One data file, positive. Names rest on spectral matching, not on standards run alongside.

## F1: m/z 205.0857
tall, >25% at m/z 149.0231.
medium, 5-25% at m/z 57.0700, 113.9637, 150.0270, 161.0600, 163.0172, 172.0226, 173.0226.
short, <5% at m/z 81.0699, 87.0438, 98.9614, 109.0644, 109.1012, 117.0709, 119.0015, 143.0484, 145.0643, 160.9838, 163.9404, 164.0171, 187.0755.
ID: Composition C12H13O3+; not identified further. RT = 9.7 min.
Fragment ions: m/z 57.0700 C4H9+ loss of C8H4O3; m/z 87.0438 C4H7O2+ loss of C8H6O; m/z 149.0231 C8H5O3+ loss of C4H8; m/z 161.0600 C10H9O2+ loss of C2H4O
Possible structures for C12H14O4 [M+H-H2O]+ (probability): Diethyl phthalate, CCOC(=O)c1ccccc1C(=O)OCC: 0.19; Monobutyl phthalate, CCCCOC(=O)c1ccccc1C(=O)O: 0.08; other: 0.73

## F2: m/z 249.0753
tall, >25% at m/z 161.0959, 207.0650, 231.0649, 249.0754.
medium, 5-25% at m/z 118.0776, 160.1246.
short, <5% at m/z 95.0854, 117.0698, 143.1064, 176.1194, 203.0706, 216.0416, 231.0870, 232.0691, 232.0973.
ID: Composition C13H13O5+; not identified further. RT = 9.9 min.
Fragment ions: m/z 161.0959 C11H13O+ loss of C2O4; m/z 203.0706 C12H11O3+ loss of CH2O2; m/z 207.0650 C11H11O4+ loss of C2H2O; m/z 231.0649 C13H11O4+ loss of H2O; m/z 249.0754 C13H13O5+ precursor

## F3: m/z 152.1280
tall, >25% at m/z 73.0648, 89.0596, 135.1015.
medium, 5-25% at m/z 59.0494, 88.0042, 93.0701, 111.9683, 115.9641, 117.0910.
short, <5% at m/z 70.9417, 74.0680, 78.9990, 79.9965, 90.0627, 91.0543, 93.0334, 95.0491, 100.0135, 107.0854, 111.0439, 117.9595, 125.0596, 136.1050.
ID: Likely formula C6H14O3 ([M+NH4]+, ion C6H18NO3+). RT = 9.4 min.
Fragment ions: m/z 59.0494 C3H7O+ loss of C3H11NO2; m/z 73.0648 C4H9O+ loss of C2H9NO2; m/z 89.0596 C4H9O2+ loss of C2H9NO; m/z 117.0910 C6H13O2+ loss of H2O + NH3; m/z 135.1015 C6H15O3+ loss of NH3
Possible structures for C6H14O3 [M+NH4]+ (probability): 2-(2-Ethoxyethoxy)ethanol, CCOCCOCCO: 0.63; other: 0.37

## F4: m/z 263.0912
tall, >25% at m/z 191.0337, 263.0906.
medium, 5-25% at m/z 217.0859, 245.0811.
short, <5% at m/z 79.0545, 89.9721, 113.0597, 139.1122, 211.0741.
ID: Likely formula C14H14O5 ([M+H]+, ion C14H15O5+). RT = 9.4 min.
Fragment ions: m/z 191.0337 C10H7O4+ loss of C4H8O; m/z 217.0859 C13H13O3+ loss of CH2O2; m/z 245.0811 C14H13O4+ loss of H2O; m/z 263.0906 C14H15O5+ precursor
Possible structures for C14H14O5 [M+H]+ (probability): Khellactone, CC1(C)Oc2ccc3ccc(=O)oc3c2C(O)C1O: 0.26; Rutaretin, CC(C)(O)C1Cc2cc3ccc(=O)oc3c(O)c2O1: 0.11; CC1(C)Oc2ccc3c(=O)ccoc3c2C(O)C1O: 0.09; Smyrindiol, CC(C)(O)C1Oc2cc3oc(=O)ccc3cc2C1O: 0.05; CC1(C)Oc2cc3oc(=O)ccc3cc2C(O)C1O: 0.03; other: 0.46

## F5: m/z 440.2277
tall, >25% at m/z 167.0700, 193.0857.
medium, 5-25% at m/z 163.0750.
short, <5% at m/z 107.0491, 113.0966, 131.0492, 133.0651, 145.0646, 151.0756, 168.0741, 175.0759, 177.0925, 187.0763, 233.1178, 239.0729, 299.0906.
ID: Likely formula C22H30O8 ([M+NH4]+, ion C22H34NO8+). RT = 9.1 min.
Fragment ions: m/z 131.0492 C9H7O+; m/z 163.0750 C10H11O2+; m/z 167.0700 C9H11O3+; m/z 193.0857 C11H13O3+; m/z 233.1178 C14H17O3+
Possible structures for C22H30O8 [M+NH4]+ (probability): 5,5'-Dimethoxysecoisolariciresinol, COc1cc(CC(CO)C(CO)Cc2cc(OC)c(O)c(OC)c2)cc(OC)c1O: 0.34; COc1cc(CC(O)C(O)CC(O)CCc2cc(OC)c(O)c(OC)c2)ccc1O: 0.05; other: 0.61

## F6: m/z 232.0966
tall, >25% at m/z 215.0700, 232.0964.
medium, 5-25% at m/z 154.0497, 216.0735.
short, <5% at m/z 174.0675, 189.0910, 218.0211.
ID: Best ion formula, uncertain: C13H14NO3+. RT = 9.9 min.
Fragment ions: m/z 154.0497 C7H8NO3+ loss of C6H6; m/z 215.0700 C13H11O3+ loss of NH3; m/z 232.0964 C13H14NO3+ precursor

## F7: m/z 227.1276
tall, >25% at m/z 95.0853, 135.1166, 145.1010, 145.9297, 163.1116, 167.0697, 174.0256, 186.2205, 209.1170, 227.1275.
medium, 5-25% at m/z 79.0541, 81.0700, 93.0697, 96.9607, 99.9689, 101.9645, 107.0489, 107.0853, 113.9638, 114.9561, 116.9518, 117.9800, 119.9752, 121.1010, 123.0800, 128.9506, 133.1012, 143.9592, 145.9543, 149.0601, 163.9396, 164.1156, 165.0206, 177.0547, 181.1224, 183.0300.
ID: Composition C12H19O4+; not identified further. RT = 9.9 min.
Fragment ions: m/z 79.0541 C6H7+ loss of C6H12O4; m/z 81.0700 C6H9+ loss of C6H10O4; m/z 93.0697 C7H9+ loss of C5H10O4; m/z 95.0853 C7H11+ loss of C5H8O4; m/z 107.0489 C7H7O+ loss of C5H12O3; m/z 107.0853 C8H11+ loss of C4H8O4; m/z 121.1010 C9H13+ loss of C3H6O4; m/z 123.0800 C8H11O+ loss of C4H8O3; m/z 133.1012 C10H13+ loss of C2H6O4; m/z 135.1166 C10H15+ loss of C2H4O4; m/z 145.1010 C11H13+ loss of CH6O4; m/z 149.0601 C9H9O2+ loss of C3H10O2; m/z 163.1116 C11H15O+ loss of CH2O2 + H2O; m/z 167.0697 C9H11O3+ loss of C3H8O; m/z 181.1224 C11H17O2+ loss of CH2O2; m/z 209.1170 C12H17O3+ loss of H2O; m/z 227.1275 C12H19O4+ precursor

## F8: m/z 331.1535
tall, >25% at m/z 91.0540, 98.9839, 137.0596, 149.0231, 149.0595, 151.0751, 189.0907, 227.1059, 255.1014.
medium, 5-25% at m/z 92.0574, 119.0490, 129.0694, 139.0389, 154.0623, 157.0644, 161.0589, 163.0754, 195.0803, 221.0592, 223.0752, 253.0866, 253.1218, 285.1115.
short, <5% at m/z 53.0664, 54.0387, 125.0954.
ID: Likely formula C19H22O5 ([M+H]+, ion C19H23O5+). RT = 9.6 min.
Fragment ions: m/z 91.0540 C7H7+; m/z 119.0490 C8H7O+; m/z 125.0954 C8H13O+; m/z 129.0694 C10H9+; m/z 137.0596 C8H9O2+ loss of C11H14O3; m/z 139.0389 C7H7O3+ loss of C12H16O2; m/z 149.0231 C8H5O3+ loss of C11H18O2; m/z 149.0595 C9H9O2+ loss of C10H14O3; m/z 151.0751 C9H11O2+ loss of C10H12O3; m/z 157.0644 C11H9O+ loss of C8H14O4; m/z 161.0589 C10H9O2+ loss of C9H14O3; m/z 163.0754 C10H11O2+ loss of C9H12O3; m/z 189.0907 C12H13O2+ loss of C7H10O3; m/z 195.0803 C14H11O+ loss of C5H12O4; m/z 227.1059 C15H15O2+ loss of C4H8O3; m/z 253.0866 C16H13O3+ loss of C3H10O2; m/z 253.1218 C17H17O2+ loss of C2H6O3; m/z 255.1014 C16H15O3+ loss of C3H8O2; m/z 285.1115 C17H17O4+ loss of C2H6O

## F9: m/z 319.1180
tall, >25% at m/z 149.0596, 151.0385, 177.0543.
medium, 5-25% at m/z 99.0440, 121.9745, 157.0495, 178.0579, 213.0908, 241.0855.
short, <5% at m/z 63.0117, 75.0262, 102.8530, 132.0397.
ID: Likely formula C17H18O6 ([M+H]+, ion C17H19O6+). RT = 9.1 min.
Fragment ions: m/z 99.0440 C5H7O2+; m/z 149.0596 C9H9O2+ loss of C8H10O4; m/z 151.0385 C8H7O3+ loss of C9H12O3; m/z 157.0495 C7H9O4+ loss of C10H10O2; m/z 177.0543 C10H9O3+ loss of C7H10O3; m/z 213.0908 C14H13O2+ loss of C3H6O4; m/z 241.0855 C15H13O3+ loss of C2H6O3
Possible structures for C17H18O6 [M+H]+ (probability): COc1cc(C(=O)C(CO)c2ccc(O)c(OC)c2)ccc1O: 0.41; Erone, COc1cc(C(=O)C(CO)Oc2ccccc2OC)ccc1O: 0.18; COc1ccc(C(=O)C(O)Cc2ccc(O)c(OC)c2)c(O)c1: 0.07; COc1ccc(O)c(C(=O)C(CO)c2ccc(OC)c(O)c2)c1: 0.04; other: 0.30

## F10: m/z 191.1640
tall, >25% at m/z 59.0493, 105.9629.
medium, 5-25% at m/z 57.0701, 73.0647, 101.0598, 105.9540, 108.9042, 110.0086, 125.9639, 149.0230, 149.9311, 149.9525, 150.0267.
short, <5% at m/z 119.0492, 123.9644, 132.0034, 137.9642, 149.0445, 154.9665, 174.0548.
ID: Likely formula C10H22O3 ([M+H]+, ion C10H23O3+). RT = 9.3 min.
Fragment ions: m/z 57.0701 C4H9+ loss of C6H14O3; m/z 59.0493 C3H7O+ loss of C7H16O2; m/z 73.0647 C4H9O+ loss of C6H14O2; m/z 101.0598 C5H9O2+ loss of C5H14O
Possible structures for C10H22O3 [M+H]+ (probability): 1-(1-butoxypropan-2-yloxy)propan-2-ol, CCCCOCC(C)OCC(C)O: 0.20; 2-(2-butoxypropoxy)propan-1-ol, CCCCOC(C)COC(C)CO: 0.04; other: 0.76

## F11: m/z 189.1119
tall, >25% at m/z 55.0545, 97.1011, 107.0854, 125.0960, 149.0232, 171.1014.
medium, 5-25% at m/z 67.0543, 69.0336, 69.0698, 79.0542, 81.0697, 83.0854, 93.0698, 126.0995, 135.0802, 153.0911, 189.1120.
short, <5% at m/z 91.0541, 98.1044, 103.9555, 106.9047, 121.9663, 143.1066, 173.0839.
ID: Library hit: Azelaic acid; C9H16O4; [M+H]+; O=C(O)CCCCCCCC(=O)O. RT = 9.4 min.
Fragment ions: m/z 55.0545 C4H7+ loss of C5H10O4; m/z 67.0543 C5H7+ loss of C4H10O4; m/z 69.0336 C4H5O+ loss of C5H12O3; m/z 69.0698 C5H9+ loss of C4H8O4; m/z 79.0542 C6H7+ loss of C3H10O4; m/z 81.0697 C6H9+ loss of C3H8O4; m/z 83.0854 C6H11+ loss of C3H6O4; m/z 91.0541 C7H7+ loss of C2H10O4; m/z 93.0698 C7H9+ loss of C2H8O4; m/z 97.1011 C7H13+ loss of C2H4O4; m/z 107.0854 C8H11+ loss of CH6O4; m/z 125.0960 C8H13O+ loss of CH2O2 + H2O; m/z 135.0802 C9H11O+ loss of 3 H2O; m/z 143.1066 C8H15O2+ loss of CH2O2; m/z 153.0911 C9H13O2+ loss of 2 H2O; m/z 171.1014 C9H15O3+ loss of H2O; m/z 189.1120 C9H17O4+ precursor

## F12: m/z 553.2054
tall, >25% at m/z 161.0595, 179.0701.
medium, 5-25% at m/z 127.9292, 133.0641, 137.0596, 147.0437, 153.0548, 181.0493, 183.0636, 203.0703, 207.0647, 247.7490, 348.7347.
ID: Composition C30H33O10+; not identified further. RT = 9.3 min.
Fragment ions: m/z 133.0641 C9H9O+; m/z 137.0596 C8H9O2+; m/z 147.0437 C9H7O2+; m/z 153.0548 C8H9O3+; m/z 161.0595 C10H9O2+; m/z 179.0701 C10H11O3+; m/z 181.0493 C9H9O4+; m/z 183.0636 C9H11O4+; m/z 203.0703 C12H11O3+; m/z 207.0647 C11H11O4+

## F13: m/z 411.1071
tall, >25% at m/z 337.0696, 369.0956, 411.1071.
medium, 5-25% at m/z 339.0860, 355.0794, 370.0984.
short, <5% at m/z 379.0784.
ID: Likely formula C22H18O8 ([M+H]+, ion C22H19O8+). RT = 9.9 min.
Fragment ions: m/z 337.0696 C19H13O6+ loss of C3H6O2; m/z 339.0860 C19H15O6+ loss of C3H4O2; m/z 355.0794 C19H15O7+ loss of C3H4O; m/z 369.0956 C20H17O7+ loss of C2H2O; m/z 379.0784 C21H15O7+ loss of CH4O; m/z 411.1071 C22H19O8+ precursor
Possible structures for C22H18O8 [M+H]+ (probability): Orlandin, COc1cc(=O)oc2c(-c3c(O)cc(C)c4c(OC)cc(=O)oc34)c(O)cc(C)c12: 0.17; COc1cc(C)c2c(O)cc(=O)oc2c1-c1c(OC)cc(C)c2c(O)cc(=O)oc12: 0.09; COc1cc(C)c2c(OC)cc(=O)oc2c1-c1c(O)cc(C)c2c(O)cc(=O)oc12 (in silico): 0.04; other: 0.70

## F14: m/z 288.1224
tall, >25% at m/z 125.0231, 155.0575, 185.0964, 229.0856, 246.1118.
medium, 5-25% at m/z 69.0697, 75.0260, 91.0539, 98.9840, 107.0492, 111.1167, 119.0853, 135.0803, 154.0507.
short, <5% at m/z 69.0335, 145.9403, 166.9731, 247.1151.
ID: [M+H]+, C16H17NO4, c1c(OC)cc(C(Cc2ccccc2)NC(C)=O)oc1=O, Pyrophen [level 2]. RT = 9.7 min.
Fragment ions: m/z 91.0539 C7H7+ benzyl/tropylium; m/z 125.0231 C6H5O3+ from *c1cc(OC)cc(=O)o1; m/z 154.0507 C7H8NO3+ loss of C9H10O; m/z 185.0964 C13H13O+ loss of C3H5NO3; m/z 229.0856 C14H13O3+ from *C(Cc1ccccc1)c1cc(OC)cc(=O)o1; m/z 246.1118 C14H16NO3+ loss of C2H2O

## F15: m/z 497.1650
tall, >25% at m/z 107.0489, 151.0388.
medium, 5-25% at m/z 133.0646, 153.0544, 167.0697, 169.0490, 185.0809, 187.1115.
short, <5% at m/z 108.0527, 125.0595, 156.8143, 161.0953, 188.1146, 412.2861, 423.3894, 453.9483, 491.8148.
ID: Likely formula C23H28O12 ([M+H]+, ion C23H29O12+). Class: Tannins. RT = 9.5 min.
Fragment ions: m/z 107.0489 C7H7O+; m/z 133.0646 C9H9O+; m/z 151.0388 C8H7O3+; m/z 153.0544 C8H9O3+; m/z 167.0697 C9H11O3+; m/z 169.0490 C8H9O4+; m/z 185.0809 C9H13O4+; m/z 187.1115 C13H15O+
Possible structures for C23H28O12 [M+H]+ (probability): COc1cc(C(=O)OCC2OC(Oc3cc(OC)c(OC)c(OC)c3)C(O)C(O)C2O)ccc1O: 0.13; other: 0.87

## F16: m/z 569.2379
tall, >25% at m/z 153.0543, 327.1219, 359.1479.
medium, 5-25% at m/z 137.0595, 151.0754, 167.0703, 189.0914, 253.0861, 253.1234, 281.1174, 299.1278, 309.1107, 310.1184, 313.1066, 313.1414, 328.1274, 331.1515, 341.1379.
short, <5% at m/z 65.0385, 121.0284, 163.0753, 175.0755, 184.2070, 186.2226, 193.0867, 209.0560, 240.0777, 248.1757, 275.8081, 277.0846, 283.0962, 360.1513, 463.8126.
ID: Composition C31H37O10+; not identified further. RT = 9.7 min.
Fragment ions: m/z 121.0284 C7H5O2+; m/z 137.0595 C8H9O2+; m/z 151.0754 C9H11O2+; m/z 153.0543 C8H9O3+; m/z 167.0703 C9H11O3+; m/z 189.0914 C12H13O2+; m/z 193.0867 C11H13O3+; m/z 253.0861 C16H13O3+; m/z 253.1234 C17H17O2+; m/z 281.1174 C18H17O3+; m/z 283.0962 C17H15O4+; m/z 299.1278 C18H19O4+; m/z 309.1107 C19H17O4+; m/z 313.1066 C18H17O5+; m/z 313.1414 C19H21O4+; m/z 327.1219 C19H19O5+; m/z 331.1515 C19H23O5+; m/z 341.1379 C20H21O5+; m/z 359.1479 C20H23O6+

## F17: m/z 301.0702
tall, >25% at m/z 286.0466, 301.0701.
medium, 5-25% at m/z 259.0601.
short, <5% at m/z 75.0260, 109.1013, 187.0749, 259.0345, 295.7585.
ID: Composition C16H13O6+; not identified further. RT = 9.8 min.
Fragment ions: m/z 187.0749 C12H11O2+ loss of C4H2O4; m/z 259.0601 C14H11O5+ loss of C2H2O; m/z 301.0701 C16H13O6+ precursor

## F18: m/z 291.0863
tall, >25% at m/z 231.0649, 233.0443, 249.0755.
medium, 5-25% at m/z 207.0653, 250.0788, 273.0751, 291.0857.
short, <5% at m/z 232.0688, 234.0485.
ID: [M+H]+, C15H14O6, COc1cc(O)cc2cc3c(c(O)c12)C(=O)CC(C)(O)O3, Fonsecin [level 2]. RT = 9.8 min.
Fragment ions: m/z 207.0653 C11H11O4+ loss of C4H4O2; m/z 231.0649 C13H11O4+ loss of C2H4O2; m/z 233.0443 C12H9O5+ loss of C3H6O; m/z 249.0755 C13H13O5+ loss of C2H2O; m/z 273.0751 C15H13O5+ loss of H2O; m/z 291.0857 C15H15O6+ precursor

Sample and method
The study covers: Bacteria, Fungi
Mass spectrometer: Q Exactive Plus
Study design: Thirty wood species were naturally inoculated, wetted and held at high humidity to study how wood extractive chemistry relates to microbial growth. Wood shavings and surface swab extracts were profiled by reverse phase LC-MS/MS.
Preparation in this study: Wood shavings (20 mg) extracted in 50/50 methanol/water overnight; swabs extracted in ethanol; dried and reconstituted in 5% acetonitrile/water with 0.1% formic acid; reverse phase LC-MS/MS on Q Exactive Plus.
Run details: extract: ethanol swab extract; material: surface swab extract (ethanol) of wetted wood coupon; method: reverse phase LC-MS/MS, Q Exactive Plus
Data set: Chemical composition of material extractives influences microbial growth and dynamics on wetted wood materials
Tags: metabolomics, built environment, wood
